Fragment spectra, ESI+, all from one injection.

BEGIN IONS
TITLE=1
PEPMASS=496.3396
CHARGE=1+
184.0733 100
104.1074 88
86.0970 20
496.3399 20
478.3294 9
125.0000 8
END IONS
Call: lysophosphatidylcholine; LPC 16:0; C24H50NO7P; [M+H]+. Observed at 10.2 min.
Peak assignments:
496.3399 C24H51NO7P+ precursor
478.3294 C24H49NO6P+ (loss of H2O)
184.0733 C5H15NO4P+
125.0000 C2H6O4P+
104.1074 C5H14NO+
86.0970 C5H12N+

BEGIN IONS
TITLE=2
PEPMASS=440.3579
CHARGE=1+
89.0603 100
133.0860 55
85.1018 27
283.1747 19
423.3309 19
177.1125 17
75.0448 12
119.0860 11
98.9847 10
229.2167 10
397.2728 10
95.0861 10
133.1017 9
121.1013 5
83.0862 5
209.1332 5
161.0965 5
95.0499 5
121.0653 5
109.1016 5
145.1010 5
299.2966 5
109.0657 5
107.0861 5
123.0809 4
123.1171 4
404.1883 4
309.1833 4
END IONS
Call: Ion C22H50NO7+, likely [M+NH4]+ of C22H46O7; structure open. (p = 0.95). Observed at 10.3 min.
Peak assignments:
299.2966 C19H39O2+ (loss of C3H11NO5)
229.2167 C14H29O2+
177.1125 C8H17O4+
161.0965 C11H13O+
133.1017 C10H13+
133.0860 C6H13O3+
123.1171 C9H15+
123.0809 C8H11O+
121.1013 C9H13+
121.0653 C8H9O+
119.0860 C9H11+
109.1016 C8H13+
109.0657 C7H9O+
107.0861 C8H11+
95.0861 C7H11+
95.0499 C6H7O+
89.0603 C4H9O2+
85.1018 C6H13+
83.0862 C6H11+
75.0448 C3H7O2+
Structure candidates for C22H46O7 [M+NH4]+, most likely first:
CCCCCCCCCCOCCOCCOCCOCCOCCOCCO, p=0.44
CC(C)CCCCCCCOCCOCCOCCOCCOCCOCCO, p=0.05
other, p=0.51

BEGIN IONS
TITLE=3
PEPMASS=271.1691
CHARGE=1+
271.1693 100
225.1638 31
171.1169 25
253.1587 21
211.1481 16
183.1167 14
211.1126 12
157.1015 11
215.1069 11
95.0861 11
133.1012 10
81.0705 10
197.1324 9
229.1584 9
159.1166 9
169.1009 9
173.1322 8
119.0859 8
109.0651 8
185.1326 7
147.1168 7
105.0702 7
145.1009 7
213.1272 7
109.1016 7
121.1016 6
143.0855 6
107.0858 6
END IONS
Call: The ion is C18H23O2+. (p = 1.00). Observed at 10.3 min.
Peak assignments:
271.1693 C18H23O2+ precursor
253.1587 C18H21O+ (loss of H2O)
225.1638 C17H21+ (loss of CH2O2)
215.1069 C14H15O2+ (loss of C4H8)
213.1272 C15H17O+ (loss of C3H6O)
211.1481 C16H19+ (loss of C2H4O2)
211.1126 C15H15O+ (loss of C3H8O)
197.1324 C15H17+ (loss of C3H6O2)
185.1326 C14H17+ (loss of C4H6O2)
183.1167 C14H15+ (loss of C4H8O2)
173.1322 C13H17+ (loss of C5H6O2)
171.1169 C13H15+ (loss of C5H8O2)
169.1009 C13H13+ (loss of C5H10O2)
159.1166 C12H15+ (loss of C6H8O2)
147.1168 C11H15+ (loss of C7H8O2)
143.0855 C11H11+ (loss of C7H12O2)
133.1012 C10H13+ (loss of C8H10O2)
121.1016 C9H13+ (loss of C9H10O2)
119.0859 C9H11+ (loss of C9H12O2)
109.1016 C8H13+ (loss of C10H10O2)
109.0651 C7H9O+ (loss of C11H14O)
107.0858 C8H11+ (loss of C10H12O2)
105.0702 C8H9+ (loss of C10H14O2)
95.0861 C7H11+ (loss of C11H12O2)
81.0705 C6H9+ (loss of C12H14O2)

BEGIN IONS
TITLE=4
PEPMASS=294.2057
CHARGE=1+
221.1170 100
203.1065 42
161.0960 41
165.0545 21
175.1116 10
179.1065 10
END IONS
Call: The ion is C17H28NO3+. Class: Benzene and substituted derivatives. (p = 1.00). Observed at 10.3 min.
Peak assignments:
221.1170 C13H17O3+ (loss of C4H11N)
179.1065 C11H15O2+ (loss of C6H13NO)
175.1116 C12H15O+ (loss of C5H13NO2)
165.0545 C9H9O3+ (loss of C8H19N)
161.0960 C11H13O+ (loss of C6H15NO2)

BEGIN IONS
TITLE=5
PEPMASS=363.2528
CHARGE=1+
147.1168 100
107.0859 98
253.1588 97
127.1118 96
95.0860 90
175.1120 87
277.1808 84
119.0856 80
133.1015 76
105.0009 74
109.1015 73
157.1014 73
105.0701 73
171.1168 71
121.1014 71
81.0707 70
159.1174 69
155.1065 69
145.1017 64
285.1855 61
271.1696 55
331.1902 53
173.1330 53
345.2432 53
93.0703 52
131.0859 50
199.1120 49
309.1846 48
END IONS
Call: The ion is C22H35O4+. (p = 1.00). Observed at 10.2 min.
Peak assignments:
345.2432 C22H33O3+ (loss of H2O)
285.1855 C19H25O2+ (loss of C3H10O2)
277.1808 C17H25O3+ (loss of C5H10O)
199.1120 C14H15O+ (loss of C8H20O3)
175.1120 C12H15O+ (loss of C10H20O3)
173.1330 C13H17+ (loss of C9H18O4)
171.1168 C13H15+ (loss of C9H20O4)
159.1174 C12H15+
155.1065 C9H15O2+
147.1168 C11H15+
133.1015 C10H13+
131.0859 C10H11+
127.1118 C8H15O+
121.1014 C9H13+
119.0856 C9H11+
109.1015 C8H13+
107.0859 C8H11+
105.0701 C8H9+
95.0860 C7H11+
93.0703 C7H9+
81.0707 C6H9+

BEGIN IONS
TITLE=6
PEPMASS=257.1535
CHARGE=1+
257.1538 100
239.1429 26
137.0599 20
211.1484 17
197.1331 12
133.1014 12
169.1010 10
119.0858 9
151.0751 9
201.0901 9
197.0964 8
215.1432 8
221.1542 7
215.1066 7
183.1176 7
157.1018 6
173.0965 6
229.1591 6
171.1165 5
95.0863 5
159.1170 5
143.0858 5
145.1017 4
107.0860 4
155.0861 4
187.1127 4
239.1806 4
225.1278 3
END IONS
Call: The ion is C17H21O2+. (p = 0.99). Observed at 10.3 min.
Peak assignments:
257.1538 C17H21O2+ precursor
239.1429 C17H19O+ (loss of H2O)
229.1591 C16H21O+ (loss of CO)
225.1278 C16H17O+ (loss of CH4O)
215.1432 C15H19O+ (loss of C2H2O)
215.1066 C14H15O2+ (loss of C3H6)
211.1484 C16H19+ (loss of CH2O2)
197.1331 C15H17+ (loss of C2H4O2)
197.0964 C14H13O+ (loss of C3H8O)
187.1127 C13H15O+ (loss of C4H6O)
183.1176 C14H15+ (loss of C3H6O2)
171.1165 C13H15+ (loss of C4H6O2)
169.1010 C13H13+ (loss of C4H8O2)
159.1170 C12H15+ (loss of C5H6O2)
155.0861 C12H11+ (loss of C5H10O2)
151.0751 C9H11O2+ (loss of C8H10)
143.0858 C11H11+ (loss of C6H10O2)
137.0599 C8H9O2+ (loss of C9H12)
133.1014 C10H13+ (loss of C7H8O2)
119.0858 C9H11+ (loss of C8H10O2)
107.0860 C8H11+ (loss of C9H10O2)
95.0863 C7H11+ (loss of C10H10O2)

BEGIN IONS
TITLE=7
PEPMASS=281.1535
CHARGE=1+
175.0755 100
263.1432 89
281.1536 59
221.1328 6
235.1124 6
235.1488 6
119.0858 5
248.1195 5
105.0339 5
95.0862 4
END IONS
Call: Ion C19H21O2+, likely [M+H]+ of C19H20O2; structure open. (p = 0.81). Observed at 10.3 min.
Peak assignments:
281.1536 C19H21O2+ precursor
263.1432 C19H19O+ (loss of H2O)
235.1488 C18H19+ (loss of CH2O2)
235.1124 C17H15O+ (loss of C2H6O)
221.1328 C17H17+ (loss of C2H4O2)
175.0755 C11H11O2+ (loss of C8H10)
119.0858 C9H11+ (loss of C10H10O2)
105.0339 C7H5O+ (loss of C12H16O)
95.0862 C7H11+ (loss of C12H10O2)

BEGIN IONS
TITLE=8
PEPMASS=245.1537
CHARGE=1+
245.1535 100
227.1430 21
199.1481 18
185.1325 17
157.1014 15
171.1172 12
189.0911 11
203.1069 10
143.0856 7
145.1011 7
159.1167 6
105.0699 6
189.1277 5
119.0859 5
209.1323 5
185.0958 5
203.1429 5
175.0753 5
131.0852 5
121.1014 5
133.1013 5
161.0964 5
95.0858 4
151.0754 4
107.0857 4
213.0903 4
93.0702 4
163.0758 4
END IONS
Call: The ion is C16H21O2+. (p = 1.00). Observed at 10.2 min.
Peak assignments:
245.1535 C16H21O2+ precursor
227.1430 C16H19O+ (loss of H2O)
209.1323 C16H17+ (loss of 2 H2O)
203.1429 C14H19O+ (loss of C2H2O)
203.1069 C13H15O2+ (loss of C3H6)
199.1481 C15H19+ (loss of CH2O2)
189.1277 C13H17O+ (loss of C3H4O)
189.0911 C12H13O2+ (loss of C4H8)
185.1325 C14H17+ (loss of C2H4O2)
185.0958 C13H13O+ (loss of C3H8O)
175.0753 C11H11O2+ (loss of C5H10)
171.1172 C13H15+ (loss of C3H6O2)
163.0758 C10H11O2+ (loss of C6H10)
161.0964 C11H13O+ (loss of C5H8O)
159.1167 C12H15+ (loss of C4H6O2)
151.0754 C9H11O2+ (loss of C7H10)
143.0856 C11H11+ (loss of C5H10O2)
133.1013 C10H13+ (loss of C6H8O2)
131.0852 C10H11+ (loss of C6H10O2)
121.1014 C9H13+ (loss of C7H8O2)
119.0859 C9H11+ (loss of C7H10O2)
107.0857 C8H11+ (loss of C8H10O2)
105.0699 C8H9+ (loss of C8H12O2)
95.0858 C7H11+ (loss of C9H10O2)
93.0702 C7H9+ (loss of C9H12O2)

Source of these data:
Source given for the study: environmental samples
Instrument: Q Exactive
Preparation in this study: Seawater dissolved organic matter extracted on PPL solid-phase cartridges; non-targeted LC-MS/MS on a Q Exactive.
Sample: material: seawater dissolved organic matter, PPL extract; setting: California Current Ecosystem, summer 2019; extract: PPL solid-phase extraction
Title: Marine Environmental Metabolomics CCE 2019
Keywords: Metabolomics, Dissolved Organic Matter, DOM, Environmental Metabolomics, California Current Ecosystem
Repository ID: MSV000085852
